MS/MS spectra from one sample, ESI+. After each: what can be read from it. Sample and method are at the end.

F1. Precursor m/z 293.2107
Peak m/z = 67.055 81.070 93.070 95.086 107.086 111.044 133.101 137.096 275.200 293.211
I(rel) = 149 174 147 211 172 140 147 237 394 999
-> Ion formula C18H29O3+; adduct and structure open. Likely class: Fatty Acyls. Estimated probability 1.00. Observed at 369 s.
Fragment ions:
- 67.055 = C5H7+
- 81.070 = C6H9+
- 93.070 = C7H9+
- 95.086 = C7H11+
- 107.086 = C8H11+
- 111.044 = C6H7O2+
- 133.101 = C10H13+
- 137.096 = C9H13O+
- 275.200 = C18H27O2+
- 293.211 = C18H29O3+ (precursor)

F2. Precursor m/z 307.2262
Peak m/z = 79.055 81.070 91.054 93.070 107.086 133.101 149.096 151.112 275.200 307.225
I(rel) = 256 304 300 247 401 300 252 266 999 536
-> Ion formula C19H31O3+; adduct and structure open. Estimated probability 1.00. Observed at 372 s.
Fragment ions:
- 79.055 = C6H7+
- 81.070 = C6H9+
- 91.054 = C7H7+
- 93.070 = C7H9+
- 107.086 = C8H11+
- 133.101 = C10H13+
- 149.096 = C10H13O+
- 151.112 = C10H15O+
- 275.200 = C18H27O2+
- 307.225 = C19H31O3+ (precursor)
Chance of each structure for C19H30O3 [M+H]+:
- CCC=CCC1C(=O)C=CC1CCCCCCCC(=O)OC 0.10
- other 0.90

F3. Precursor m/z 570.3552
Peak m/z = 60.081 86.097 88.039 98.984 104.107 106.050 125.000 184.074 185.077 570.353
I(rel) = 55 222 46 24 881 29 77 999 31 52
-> Lipid: LPC 22:5 (C30H52NO7P, [M+H]+). Observed at 371 s.
Fragment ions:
- 60.081 = C3H10N+
- 86.097 = C5H12N+
- 88.039 = C3H6NO2+
- 104.107 = C5H14NO+
- 125.000 = C2H6O4P+
- 184.074 = C5H15NO4P+
- 570.353 = C30H53NO7P+ (precursor)

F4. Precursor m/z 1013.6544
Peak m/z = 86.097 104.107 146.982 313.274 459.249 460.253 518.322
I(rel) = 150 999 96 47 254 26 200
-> Ion formula C48H100N2NaO14P2+; adduct and structure open. Likely class: Glycerophospholipids. Estimated probability 0.99. Observed at 374 s.
Fragment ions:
- 86.097 = C5H12N+
- 104.107 = C5H14NO+
- 146.982 = C2H5NaO4P+

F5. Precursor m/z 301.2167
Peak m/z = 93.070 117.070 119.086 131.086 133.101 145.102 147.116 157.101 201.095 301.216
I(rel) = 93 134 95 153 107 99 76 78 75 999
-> Ion formula C20H29O2+; adduct and structure open. Estimated probability 1.00. Observed at 369 s.
Fragment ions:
- 93.070 = C7H9+
- 117.070 = C9H9+
- 119.086 = C9H11+
- 131.086 = C10H11+
- 133.101 = C10H13+
- 145.102 = C11H13+
- 157.101 = C12H13+
- 301.216 = C20H29O2+ (precursor)

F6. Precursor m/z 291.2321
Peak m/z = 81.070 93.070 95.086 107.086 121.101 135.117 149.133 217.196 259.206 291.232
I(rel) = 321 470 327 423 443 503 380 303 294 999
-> Ion formula C19H31O2+; adduct and structure open. Likely class: Fatty Acyls. Estimated probability 1.00. Observed at 373 s.
Fragment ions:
- 81.070 = C6H9+
- 93.070 = C7H9+
- 95.086 = C7H11+
- 107.086 = C8H11+
- 121.101 = C9H13+
- 135.117 = C10H15+
- 149.133 = C11H17+
- 217.196 = C16H25+
- 259.206 = C18H27O+
- 291.232 = C19H31O2+ (precursor)

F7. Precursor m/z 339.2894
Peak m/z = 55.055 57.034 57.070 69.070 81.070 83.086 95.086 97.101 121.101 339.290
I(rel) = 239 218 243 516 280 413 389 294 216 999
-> Ion C21H39O3+, likely [M+H-H2O]+ of C21H40O4; structure open. Likely class: Glycerolipids. Estimated probability 0.98. Observed at 374 s.
Fragment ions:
- 55.055 = C4H7+
- 57.034 = C3H5O+
- 57.070 = C4H9+
- 69.070 = C5H9+
- 81.070 = C6H9+
- 83.086 = C6H11+
- 95.086 = C7H11+
- 97.101 = C7H13+
- 121.101 = C9H13+
- 339.290 = C21H39O3+ (precursor)

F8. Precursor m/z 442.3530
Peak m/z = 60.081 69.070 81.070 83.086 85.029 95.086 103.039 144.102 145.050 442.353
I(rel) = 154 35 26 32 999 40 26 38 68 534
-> Lipid: CAR 18:1;O (C25H47NO5, [M+H]+). Observed at 368 s.
Fragment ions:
- 60.081 = C3H10N+
- 85.029 = C4H5O2+
- 95.086 = C7H11+
- 145.050 = C6H9O4+
- 442.353 = C25H48NO5+ (precursor)

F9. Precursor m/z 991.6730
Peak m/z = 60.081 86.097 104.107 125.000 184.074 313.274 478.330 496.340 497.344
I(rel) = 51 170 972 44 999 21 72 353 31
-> Ion formula C48H101N2O14P2+; adduct and structure open. Likely class: Glycerophospholipids. Estimated probability 0.98. Observed at 373 s.
Fragment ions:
- 60.081 = C3H10N+
- 86.097 = C5H12N+
- 104.107 = C5H14NO+
- 125.000 = C2H6O4P+
- 184.074 = C5H15NO4P+
- 478.330 = C24H49NO6P+
- 496.340 = C24H51NO7P+

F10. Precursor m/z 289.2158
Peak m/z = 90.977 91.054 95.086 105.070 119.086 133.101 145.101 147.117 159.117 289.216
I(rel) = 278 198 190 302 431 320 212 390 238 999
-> Ion formula C19H29O2+; adduct and structure open. Estimated probability 1.00. Observed at 376 s.
Fragment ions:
- 91.054 = C7H7+
- 95.086 = C7H11+
- 105.070 = C8H9+
- 119.086 = C9H11+
- 133.101 = C10H13+
- 145.101 = C11H13+
- 147.117 = C11H15+
- 159.117 = C12H15+
- 289.216 = C19H29O2+ (precursor)

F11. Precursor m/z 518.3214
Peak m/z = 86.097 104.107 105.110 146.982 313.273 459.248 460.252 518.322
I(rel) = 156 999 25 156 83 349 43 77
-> LPC 16:0, C24H50NO7P, [M+Na]+ (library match). Belongs to lysophosphatidylcholine. Observed at 374 s.
Fragment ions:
- 86.097 = C5H12N+
- 104.107 = C5H14NO+
- 146.982 = C2H5NaO4P+
- 313.273 = C19H37O3+
- 459.248 = C21H41NaO7P+
- 518.322 = C24H50NNaO7P+ (precursor)

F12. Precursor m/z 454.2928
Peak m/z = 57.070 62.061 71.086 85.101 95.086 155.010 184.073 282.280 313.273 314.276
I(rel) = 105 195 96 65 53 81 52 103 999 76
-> Ion formula C21H45NO7P+; adduct and structure open. Estimated probability 1.00. Observed at 373 s.
Fragment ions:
- 57.070 = C4H9+
- 62.061 = C2H8NO+
- 71.086 = C5H11+
- 85.101 = C6H13+
- 95.086 = C7H11+
- 155.010 = C3H8O5P+
- 184.073 = C5H15NO4P+
- 282.280 = C18H36NO+
- 313.273 = C19H37O3+

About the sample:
Organism or sample type: Mus musculus
Mass spectrometer: Q Exactive
Study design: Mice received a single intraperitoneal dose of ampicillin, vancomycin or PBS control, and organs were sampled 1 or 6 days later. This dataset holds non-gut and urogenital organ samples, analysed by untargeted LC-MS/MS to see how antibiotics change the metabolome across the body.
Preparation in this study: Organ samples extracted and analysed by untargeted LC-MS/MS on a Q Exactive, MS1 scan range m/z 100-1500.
Material: thymus
Sex: female
Title: ABX 3D Mouse Plates 22-28
Accession: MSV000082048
